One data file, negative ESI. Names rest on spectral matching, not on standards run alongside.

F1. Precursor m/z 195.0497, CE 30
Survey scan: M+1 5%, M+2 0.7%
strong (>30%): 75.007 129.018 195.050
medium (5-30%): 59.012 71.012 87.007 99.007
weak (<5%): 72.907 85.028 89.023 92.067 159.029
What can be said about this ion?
C6H12O7, [M-H]-: Gluconic acid or an isomer (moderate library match). O=C(O)C(O)C(O)C(O)C(O)CO. Eluted at 10.5 min.
Assigned peaks: 195.050: C6H11O7- (precursor); 159.029: C6H7O5- (2 H2O lost); 129.018: C5H5O4- (CH6O3 lost); 99.007: C4H3O3- (C2H8O4 lost); 89.023: C3H5O3-; 87.007: C3H3O3-; 85.028: C4H5O2-; 75.007: C2H3O3-; 71.012: C3H3O2-; 59.012: C2H3O2-

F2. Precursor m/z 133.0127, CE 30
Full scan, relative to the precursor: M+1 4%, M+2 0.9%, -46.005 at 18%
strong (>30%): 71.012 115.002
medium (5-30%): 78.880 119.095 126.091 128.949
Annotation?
The ion is C4H5O5-. Eluted at 10.5 min.
Assigned peaks: 115.002: C4H3O4- (H2O lost); 71.012: C3H3O2- (CH2O3 lost)

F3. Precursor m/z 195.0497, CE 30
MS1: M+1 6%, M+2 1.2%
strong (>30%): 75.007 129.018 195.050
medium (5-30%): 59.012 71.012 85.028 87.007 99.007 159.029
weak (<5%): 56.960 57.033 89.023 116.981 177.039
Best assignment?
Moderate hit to Gluconic acid, O=C(O)C(O)C(O)C(O)C(O)CO; C6H12O7 as [M-H]-. The formula is firmer than the structure. Eluted at 10.5 min.
Assigned peaks: 195.050: C6H11O7- (precursor); 177.039: C6H9O6- (H2O lost); 159.029: C6H7O5- (2 H2O lost); 129.018: C5H5O4- (CH6O3 lost); 99.007: C4H3O3- (C2H8O4 lost); 89.023: C3H5O3-; 87.007: C3H3O3-; 85.028: C4H5O2-; 75.007: C2H3O3-; 71.012: C3H3O2-; 59.012: C2H3O2-; 57.033: C3H5O-

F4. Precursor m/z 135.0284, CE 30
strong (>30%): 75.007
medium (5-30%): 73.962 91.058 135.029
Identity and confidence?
The ion is C4H7O5-. Eluted at 10.6 min.
Assigned peaks: 135.029: C4H7O5- (precursor); 75.007: C2H3O3- (C2H4O2 lost)

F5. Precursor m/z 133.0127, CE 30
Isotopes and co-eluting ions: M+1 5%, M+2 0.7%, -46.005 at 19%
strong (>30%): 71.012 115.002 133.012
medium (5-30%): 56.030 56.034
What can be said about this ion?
The ion is C4H5O5-. Eluted at 10.6 min.
Assigned peaks: 133.012: C4H5O5- (precursor); 115.002: C4H3O4- (H2O lost); 71.012: C3H3O2- (CH2O3 lost)

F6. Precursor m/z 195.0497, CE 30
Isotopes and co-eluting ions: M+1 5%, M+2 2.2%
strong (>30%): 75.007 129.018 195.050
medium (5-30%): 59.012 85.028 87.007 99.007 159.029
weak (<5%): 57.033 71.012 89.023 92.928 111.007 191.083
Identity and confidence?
C6H12O7, [M-H]-: Gluconic acid or an isomer (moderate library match). O=C(O)C(O)C(O)C(O)C(O)CO. Eluted at 10.6 min.
Assigned peaks: 195.050: C6H11O7- (precursor); 159.029: C6H7O5- (2 H2O lost); 129.018: C5H5O4- (CH6O3 lost); 99.007: C4H3O3- (C2H8O4 lost); 89.023: C3H5O3-; 87.007: C3H3O3-; 85.028: C4H5O2-; 75.007: C2H3O3-; 71.012: C3H3O2-; 59.012: C2H3O2-; 57.033: C3H5O-

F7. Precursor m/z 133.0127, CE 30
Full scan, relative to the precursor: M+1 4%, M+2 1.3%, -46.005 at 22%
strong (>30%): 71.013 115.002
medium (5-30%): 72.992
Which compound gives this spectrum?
The ion is C4H5O5-. Likely class: Hydroxy acids and derivatives. Eluted at 10.6 min.
Assigned peaks: 115.002: C4H3O4- (H2O lost); 72.992: C2HO3- (C2H4O2 lost); 71.013: C3H3O2- (CH2O3 lost)

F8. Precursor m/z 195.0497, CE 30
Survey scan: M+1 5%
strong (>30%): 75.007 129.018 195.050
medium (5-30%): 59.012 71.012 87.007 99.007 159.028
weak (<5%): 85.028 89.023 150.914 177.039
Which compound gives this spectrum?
[M-H]- of C6H12O7. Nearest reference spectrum Gluconic acid, O=C(O)C(O)C(O)C(O)C(O)CO; the fit is partial, so an isomer is as likely. Eluted at 10.6 min.
Assigned peaks: 195.050: C6H11O7- (precursor); 177.039: C6H9O6- (H2O lost); 129.018: C5H5O4- (CH6O3 lost); 99.007: C4H3O3- (C2H8O4 lost); 87.007: C3H3O3-; 85.028: C4H5O2-; 75.007: C2H3O3-; 71.012: C3H3O2-; 59.012: C2H3O2-

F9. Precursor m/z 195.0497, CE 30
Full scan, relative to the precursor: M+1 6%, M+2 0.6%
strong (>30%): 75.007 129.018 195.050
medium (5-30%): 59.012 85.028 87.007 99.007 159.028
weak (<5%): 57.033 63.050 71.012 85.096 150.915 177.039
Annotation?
Level 3: C6H12O7 | [M-H]- | Gluconic acid or isomer | O=C(O)C(O)C(O)C(O)C(O)CO. Eluted at 10.7 min.
Assigned peaks: 195.050: C6H11O7- (precursor); 177.039: C6H9O6- (H2O lost); 159.028: C6H7O5- (2 H2O lost); 129.018: C5H5O4- (CH6O3 lost); 99.007: C4H3O3- (C2H8O4 lost); 87.007: C3H3O3-; 85.028: C4H5O2-; 75.007: C2H3O3-; 71.012: C3H3O2-; 59.012: C2H3O2-; 57.033: C3H5O-

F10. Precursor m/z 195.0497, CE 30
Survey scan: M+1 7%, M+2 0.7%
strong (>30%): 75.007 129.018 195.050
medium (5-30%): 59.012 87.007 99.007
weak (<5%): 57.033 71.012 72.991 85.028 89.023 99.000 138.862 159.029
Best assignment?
Tentative: Gluconic acid (C6H12O7, [M-H]-), O=C(O)C(O)C(O)C(O)C(O)CO, or a close isomer. Eluted at 10.7 min.
Assigned peaks: 195.050: C6H11O7- (precursor); 159.029: C6H7O5- (2 H2O lost); 129.018: C5H5O4- (CH6O3 lost); 99.007: C4H3O3- (C2H8O4 lost); 89.023: C3H5O3-; 87.007: C3H3O3-; 85.028: C4H5O2-; 75.007: C2H3O3-; 72.991: C2HO3-; 71.012: C3H3O2-; 59.012: C2H3O2-; 57.033: C3H5O-

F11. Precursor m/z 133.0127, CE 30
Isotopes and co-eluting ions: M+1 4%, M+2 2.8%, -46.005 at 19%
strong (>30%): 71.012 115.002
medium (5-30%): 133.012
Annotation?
The ion is C4H5O5-. Eluted at 10.8 min.
Assigned peaks: 133.012: C4H5O5- (precursor); 115.002: C4H3O4- (H2O lost); 71.012: C3H3O2- (CH2O3 lost)

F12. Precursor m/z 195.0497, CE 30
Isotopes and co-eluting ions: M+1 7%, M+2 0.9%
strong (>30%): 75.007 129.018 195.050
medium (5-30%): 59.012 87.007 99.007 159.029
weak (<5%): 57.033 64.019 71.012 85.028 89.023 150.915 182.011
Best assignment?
Formula C6H12O7, ion [M-H]-. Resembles Gluconic acid (OC(=O)C(O)C(O)C(O)C(O)CO) but not peak for peak; possibly an isomer. Eluted at 10.8 min.
Assigned peaks: 195.050: C6H11O7- (precursor); 159.029: C6H7O5- (2 H2O lost); 129.018: C5H5O4- (CH6O3 lost); 99.007: C4H3O3- (C2H8O4 lost); 89.023: C3H5O3-; 87.007: C3H3O3-; 85.028: C4H5O2-; 75.007: C2H3O3-; 71.012: C3H3O2-; 59.012: C2H3O2-; 57.033: C3H5O-

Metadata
Organism: Homo sapiens
Instrument: Thermo Q Exactive Plus Orbitrap
Study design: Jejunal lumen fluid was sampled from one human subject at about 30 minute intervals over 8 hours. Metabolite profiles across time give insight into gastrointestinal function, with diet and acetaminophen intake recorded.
Time: time point 7
Method: HILIC, negative mode
Material: jejunum lumen supernatant
This injection: factor: Time point 7
Data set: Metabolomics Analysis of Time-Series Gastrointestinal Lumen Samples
